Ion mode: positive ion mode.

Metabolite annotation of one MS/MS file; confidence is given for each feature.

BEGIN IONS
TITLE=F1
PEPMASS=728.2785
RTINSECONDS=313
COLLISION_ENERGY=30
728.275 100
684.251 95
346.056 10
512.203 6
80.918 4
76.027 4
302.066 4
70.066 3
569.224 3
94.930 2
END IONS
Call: Unassigned.

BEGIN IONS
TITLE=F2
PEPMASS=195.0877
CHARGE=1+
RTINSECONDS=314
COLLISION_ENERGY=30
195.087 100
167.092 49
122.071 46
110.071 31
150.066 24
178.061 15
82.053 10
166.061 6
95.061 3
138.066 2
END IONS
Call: The ion is C8H11N4O2+.
Assigned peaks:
m/z 195.087 C8H11N4O2+ (precursor)
m/z 178.061 C8H8N3O2+ (NH3 lost)
m/z 167.092 C7H11N4O+ (CO lost)
m/z 166.061 C7H8N3O2+ (CH3N lost)
m/z 150.066 C7H8N3O+ (CH3NO lost)
m/z 122.071 C6H8N3+ (C2H3NO2 lost)
m/z 110.071 C5H8N3+ (C3H3NO2 lost)
m/z 95.061 C5H7N2+

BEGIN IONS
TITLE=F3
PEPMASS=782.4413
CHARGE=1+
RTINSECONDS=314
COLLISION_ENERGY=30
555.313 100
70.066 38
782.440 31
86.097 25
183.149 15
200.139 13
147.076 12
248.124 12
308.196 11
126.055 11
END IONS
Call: Likely formula C35H59N9O11 ([M+H]+, ion C35H60N9O11+).
Assigned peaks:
m/z 782.440 C35H60N9O11+ (precursor)
m/z 308.196 C16H26N3O3+
m/z 248.124 C9H18N3O5+
m/z 200.139 C9H18N3O2+
m/z 183.149 C10H19N2O+
m/z 147.076 C5H11N2O3+
m/z 126.055 C6H8NO2+
m/z 86.097 C5H12N+
m/z 70.066 C4H8N+
Structure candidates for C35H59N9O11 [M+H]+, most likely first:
CCC(C)C(NC(=O)C(N)CC(N)=O)C(=O)N1CCCC1C(=O)N1CCCC1C(=O)NC(CC(C)C)C(=O)NC(C(=O)NC(CCC(N)=O)C(=O)O)C(C)O, p=0.43
not listed, p=0.57

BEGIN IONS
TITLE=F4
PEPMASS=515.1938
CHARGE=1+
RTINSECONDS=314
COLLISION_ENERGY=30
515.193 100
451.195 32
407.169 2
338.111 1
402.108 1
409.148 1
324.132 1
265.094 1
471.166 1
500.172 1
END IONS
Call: Likely formula C20H36N4O7S ([M+K]+, ion C20H36KN4O7S+). This ion alone may not settle the call.
Assigned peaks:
m/z 515.193 C20H36KN4O7S+ (precursor)
m/z 451.195 C19H32KN4O6+ (CH4OS lost)
m/z 407.169 C17H28KN4O5+
m/z 338.111 C13H21KN3O5+

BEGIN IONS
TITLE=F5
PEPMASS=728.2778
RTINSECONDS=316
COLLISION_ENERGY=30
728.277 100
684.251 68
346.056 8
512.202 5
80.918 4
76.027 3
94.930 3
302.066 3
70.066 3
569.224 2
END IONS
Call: Unassigned.

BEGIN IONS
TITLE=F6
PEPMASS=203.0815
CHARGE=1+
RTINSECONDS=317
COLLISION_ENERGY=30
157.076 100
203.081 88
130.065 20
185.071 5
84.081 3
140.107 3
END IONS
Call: The ion is C11H11N2O2+.
Assigned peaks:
m/z 203.081 C11H11N2O2+ (precursor)
m/z 185.071 C11H9N2O+ (H2O lost)
m/z 157.076 C10H9N2+ (CH2O2 lost)
m/z 130.065 C9H8N+ (C2H3NO2 lost)

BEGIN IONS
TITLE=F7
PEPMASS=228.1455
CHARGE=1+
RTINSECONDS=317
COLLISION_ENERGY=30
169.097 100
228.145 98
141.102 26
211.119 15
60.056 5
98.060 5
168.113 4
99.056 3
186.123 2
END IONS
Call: Likely formula C9H17N5O2 ([M+H]+, ion C9H18N5O2+). Likely class: Carboxylic acids and derivatives.
Assigned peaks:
m/z 228.145 C9H18N5O2+ (precursor)
m/z 211.119 C9H15N4O2+ (NH3 lost)
m/z 169.097 C8H13N2O2+ (CH5N3 lost)
m/z 168.113 C8H14N3O+ (CH4N2O lost)
m/z 141.102 C7H13N2O+ (C2H5N3O lost)
m/z 98.060 C5H8NO+
Structure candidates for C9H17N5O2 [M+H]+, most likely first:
CC1NC(=O)C(CCCNC(=N)N)NC1=O (in silico), p=0.15
CCN1C(=O)NC(=O)C1CCCN=C(N)N, p=0.03
not listed, p=0.82

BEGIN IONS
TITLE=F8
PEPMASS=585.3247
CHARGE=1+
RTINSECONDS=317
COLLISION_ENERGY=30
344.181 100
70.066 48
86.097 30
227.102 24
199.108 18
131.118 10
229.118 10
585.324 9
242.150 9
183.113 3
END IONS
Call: Likely formula C26H44N6O9 ([M+H]+, ion C26H45N6O9+). Likely class: Carboxylic acids and derivatives.
Assigned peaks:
m/z 585.324 C26H45N6O9+ (precursor)
m/z 344.181 C15H26N3O6+
m/z 242.150 C11H20N3O3+
m/z 229.118 C10H17N2O4+
m/z 227.102 C10H15N2O4+
m/z 199.108 C9H15N2O3+
m/z 131.118 C6H15N2O+
m/z 86.097 C5H12N+
m/z 70.066 C4H8N+
Structure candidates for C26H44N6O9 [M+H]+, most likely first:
CC(C)CC(N)C(=O)NC(CCC(N)=O)C(=O)N1CCCC1C(=O)NC(CCC(=O)O)C(=O)NC(C(=O)O)C(C)C (in silico), p=0.10
not listed, p=0.90

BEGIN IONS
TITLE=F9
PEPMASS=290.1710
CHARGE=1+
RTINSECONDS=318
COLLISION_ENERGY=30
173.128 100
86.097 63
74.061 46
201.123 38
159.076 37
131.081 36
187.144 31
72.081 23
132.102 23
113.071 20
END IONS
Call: Likely formula C12H23N3O5 ([M+H]+, ion C12H24N3O5+).
Assigned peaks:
m/z 201.123 C9H17N2O3+ (C3H7NO2 lost)
m/z 187.144 C9H19N2O2+
m/z 173.128 C8H17N2O2+
m/z 159.076 C6H11N2O3+
m/z 132.102 C6H14NO2+
m/z 131.081 C5H11N2O2+
m/z 113.071 C5H9N2O+
m/z 86.097 C5H12N+
m/z 74.061 C3H8NO+
m/z 72.081 C4H10N+

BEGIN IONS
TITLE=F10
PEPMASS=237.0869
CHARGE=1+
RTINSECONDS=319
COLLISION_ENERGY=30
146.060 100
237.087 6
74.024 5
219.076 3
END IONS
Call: The ion is C11H13N2O4+.
Assigned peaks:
m/z 237.087 C11H13N2O4+ (precursor)
m/z 146.060 C9H8NO+ (C2H5NO3 lost)
m/z 74.024 C2H4NO2+
Structure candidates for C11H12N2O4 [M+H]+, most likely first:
3-(3-hydroxy-2-oxo-2,3-dihydro-1H-indol-3-yl)-alanine, NC(CC1(O)C(=O)Nc2ccccc21)C(=O)O, p=0.34
O=C(O)C(Cc1c[nH]c2ccc(O)cc12)NO, p=0.06
Formylkynurenine, NC(CC(=O)c1ccccc1NC=O)C(=O)O, p=0.04
not listed, p=0.56

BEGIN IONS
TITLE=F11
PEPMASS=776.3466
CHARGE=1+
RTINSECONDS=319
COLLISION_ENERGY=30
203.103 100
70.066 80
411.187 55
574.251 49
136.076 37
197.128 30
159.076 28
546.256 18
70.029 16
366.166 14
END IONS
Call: Likely formula C35H49N7O13 ([M+H]+, ion C35H50N7O13+). Likely class: Polypeptides.
Assigned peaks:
m/z 366.166 C17H24N3O6+
m/z 203.103 C8H15N2O4+
m/z 197.128 C10H17N2O2+
m/z 159.076 C6H11N2O3+
m/z 136.076 C8H10NO+
m/z 70.066 C4H8N+
m/z 70.029 C3H4NO+
Structure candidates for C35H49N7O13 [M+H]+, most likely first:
CC(C)CC(NC(=O)C1CCC(=O)N1)C(=O)NC(CC(=O)O)C(=O)NC(C)C(=O)NC(Cc1ccc(O)cc1)C(=O)N1CCCC1C(=O)NC(CO)C(=O)O (in silico), p=0.13
CCC(C)C(NC(=O)C1CCC(=O)N1)C(=O)NC(CC(=O)O)C(=O)NC(C)C(=O)NC(Cc1ccc(O)cc1)C(=O)N1CCCC1C(=O)NC(CO)C(=O)O (in silico), p=0.05
not listed, p=0.82

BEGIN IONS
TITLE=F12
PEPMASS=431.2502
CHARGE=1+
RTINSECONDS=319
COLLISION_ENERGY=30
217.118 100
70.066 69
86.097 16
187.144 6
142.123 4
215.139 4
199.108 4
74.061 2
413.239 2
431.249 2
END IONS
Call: Likely formula C19H34N4O7 ([M+H]+, ion C19H35N4O7+). Likely class: Polypeptides.
Assigned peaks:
m/z 431.249 C19H35N4O7+ (precursor)
m/z 217.118 C9H17N2O4+
m/z 215.139 C10H19N2O3+
m/z 187.144 C9H19N2O2+
m/z 142.123 C8H16NO+
m/z 86.097 C5H12N+
m/z 70.066 C4H8N+
Structure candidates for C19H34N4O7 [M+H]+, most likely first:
CCC(C)C(N)C(=O)NC(C(=O)N1CCCC1C(=O)NC(C(=O)O)C(C)O)C(C)O (in silico), p=0.20
not listed, p=0.80

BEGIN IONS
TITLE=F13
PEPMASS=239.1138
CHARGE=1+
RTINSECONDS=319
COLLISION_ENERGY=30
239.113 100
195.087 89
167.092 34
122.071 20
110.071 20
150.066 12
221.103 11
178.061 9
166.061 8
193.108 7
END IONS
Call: Likely formula C10H14N4O3 ([M+H]+, ion C10H15N4O3+).
Assigned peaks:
m/z 239.113 C10H15N4O3+ (precursor)
m/z 221.103 C10H13N4O2+ (H2O lost)
m/z 195.087 C8H11N4O2+ (C2H4O lost)
m/z 193.108 C9H13N4O+ (CH2O2 lost)
m/z 178.061 C8H8N3O2+ (C2H7NO lost)
m/z 167.092 C7H11N4O+ (C3H4O2 lost)
m/z 166.061 C7H8N3O2+ (C3H7NO lost)
m/z 150.066 C7H8N3O+ (C3H7NO2 lost)
m/z 122.071 C6H8N3+
m/z 110.071 C5H8N3+
Structure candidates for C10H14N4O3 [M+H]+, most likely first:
CC(O)C1NC(=O)C(Cc2cnc[nH]2)NC1=O (in silico), p=0.16
not listed, p=0.84

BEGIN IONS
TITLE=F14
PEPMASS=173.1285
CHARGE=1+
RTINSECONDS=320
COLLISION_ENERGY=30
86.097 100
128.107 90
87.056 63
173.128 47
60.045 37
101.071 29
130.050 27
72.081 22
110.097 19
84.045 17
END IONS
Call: The ion is C8H17N2O2+. Likely class: Carboxylic acids and derivatives.
Assigned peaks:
m/z 173.128 C8H17N2O2+ (precursor)
m/z 128.107 C7H14NO+ (CH3NO lost)
m/z 110.097 C7H12N+ (CH5NO2 lost)
m/z 101.071 C4H9N2O+ (C4H8O lost)
m/z 87.056 C3H7N2O+ (C5H10O lost)
m/z 86.097 C5H12N+ (C3H5NO2 lost)
m/z 84.045 C4H6NO+ (C4H11NO lost)
m/z 72.081 C4H10N+
m/z 60.045 C2H6NO+

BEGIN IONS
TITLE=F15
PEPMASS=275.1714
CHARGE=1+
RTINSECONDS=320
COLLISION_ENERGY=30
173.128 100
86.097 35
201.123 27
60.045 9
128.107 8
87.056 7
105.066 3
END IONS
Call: Likely formula C11H22N4O4 ([M+H]+, ion C11H23N4O4+). Likely class: Carboxylic acids and derivatives.
Assigned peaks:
m/z 201.123 C9H17N2O3+ (C2H6N2O lost)
m/z 173.128 C8H17N2O2+
m/z 128.107 C7H14NO+
m/z 87.056 C3H7N2O+
m/z 86.097 C5H12N+
m/z 60.045 C2H6NO+
Structure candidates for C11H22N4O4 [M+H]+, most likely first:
CCC(C)C(NC(=O)C(N)CO)C(=O)NCC(N)=O (in silico), p=0.16
CC(C)CC(NC(=O)C(N)CO)C(=O)NCC(N)=O, p=0.10
not listed, p=0.74

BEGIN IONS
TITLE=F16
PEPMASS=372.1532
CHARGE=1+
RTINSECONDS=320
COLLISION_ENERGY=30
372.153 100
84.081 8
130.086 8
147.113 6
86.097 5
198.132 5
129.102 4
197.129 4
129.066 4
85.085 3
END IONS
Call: Likely formula C14H27N3O6 ([M+K]+, ion C14H27KN3O6+). This ion alone may not settle the call.
Assigned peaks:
m/z 372.153 C14H27KN3O6+ (precursor)
m/z 197.129 C10H17N2O2+
m/z 147.113 C6H15N2O2+
m/z 130.086 C6H12NO2+
m/z 129.102 C6H13N2O+
m/z 129.066 C5H9N2O2+
m/z 86.097 C5H12N+
m/z 84.081 C5H10N+

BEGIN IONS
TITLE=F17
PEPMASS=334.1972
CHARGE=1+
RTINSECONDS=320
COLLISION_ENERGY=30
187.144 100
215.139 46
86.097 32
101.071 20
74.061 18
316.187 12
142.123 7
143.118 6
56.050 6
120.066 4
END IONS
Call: Likely formula C14H27N3O6 ([M+H]+, ion C14H28N3O6+). Likely class: Polypeptides.
Assigned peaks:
m/z 316.187 C14H26N3O5+ (H2O lost)
m/z 215.139 C10H19N2O3+
m/z 187.144 C9H19N2O2+
m/z 143.118 C7H15N2O+
m/z 142.123 C8H16NO+
m/z 120.066 C4H10NO3+
m/z 101.071 C4H9N2O+
m/z 86.097 C5H12N+
m/z 74.061 C3H8NO+
m/z 56.050 C3H6N+
Structure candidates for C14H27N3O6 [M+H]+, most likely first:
Thr-Leu-Thr, CC(C)CC(NC(=O)C(N)C(C)O)C(=O)NC(C(=O)O)C(C)O, p=0.19
Thr-Ile-Thr, CCC(C)C(NC(=O)C(N)C(C)O)C(=O)NC(C(=O)O)C(C)O, p=0.11
not listed, p=0.70

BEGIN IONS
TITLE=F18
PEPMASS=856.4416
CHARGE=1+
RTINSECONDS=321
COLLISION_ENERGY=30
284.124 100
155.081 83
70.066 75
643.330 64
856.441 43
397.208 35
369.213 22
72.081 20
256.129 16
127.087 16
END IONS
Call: Likely formula C37H61N9O14 ([M+H]+, ion C37H62N9O14+).
Assigned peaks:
m/z 856.441 C37H62N9O14+ (precursor)
m/z 643.330 C28H47N6O11+
m/z 284.124 C12H18N3O5+
m/z 256.129 C11H18N3O4+
m/z 155.081 C7H11N2O2+
m/z 127.087 C6H11N2O+
m/z 72.081 C4H10N+
m/z 70.066 C4H8N+

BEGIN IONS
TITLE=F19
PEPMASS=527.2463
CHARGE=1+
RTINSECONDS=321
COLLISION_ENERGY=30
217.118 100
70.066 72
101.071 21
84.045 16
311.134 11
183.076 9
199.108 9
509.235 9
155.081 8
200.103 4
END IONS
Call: Likely formula C22H34N6O9 ([M+H]+, ion C22H35N6O9+). Likely class: Polypeptides.
Assigned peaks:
m/z 509.235 C22H33N6O8+ (H2O lost)
m/z 217.118 C9H17N2O4+
m/z 200.103 C8H14N3O3+
m/z 199.108 C9H15N2O3+
m/z 183.076 C8H11N2O3+
m/z 155.081 C7H11N2O2+
m/z 101.071 C4H9N2O+
m/z 84.045 C4H6NO+
m/z 70.066 C4H8N+
Structure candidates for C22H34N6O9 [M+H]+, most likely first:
CC(NC(=O)C1CCC(=O)N1)C(=O)NC(CCC(N)=O)C(=O)N1CCCC1C(=O)NC(C(=O)O)C(C)O (in silico), p=0.18
not listed, p=0.82

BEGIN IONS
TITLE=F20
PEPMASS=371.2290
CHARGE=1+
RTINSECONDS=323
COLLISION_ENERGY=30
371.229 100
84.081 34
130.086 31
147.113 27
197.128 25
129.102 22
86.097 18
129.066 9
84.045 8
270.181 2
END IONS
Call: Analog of PyroGlu-Pro-Lys (NCCCCC(NC(=O)C1CCCN1C(=O)C1CCC(=O)N1)C(=O)O); mass difference +16.0313, +CH4. 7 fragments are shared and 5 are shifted. Likely C17H30N4O5, observed as [M+H]+. The formula is firmer than the structure.
Assigned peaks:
m/z 371.229 C17H31N4O5+ (precursor)
m/z 197.128 C10H17N2O2+
m/z 147.113 C6H15N2O2+
m/z 130.086 C6H12NO2+
m/z 129.102 C6H13N2O+
m/z 86.097 C5H12N+
m/z 84.081 C5H10N+
m/z 84.045 C4H6NO+
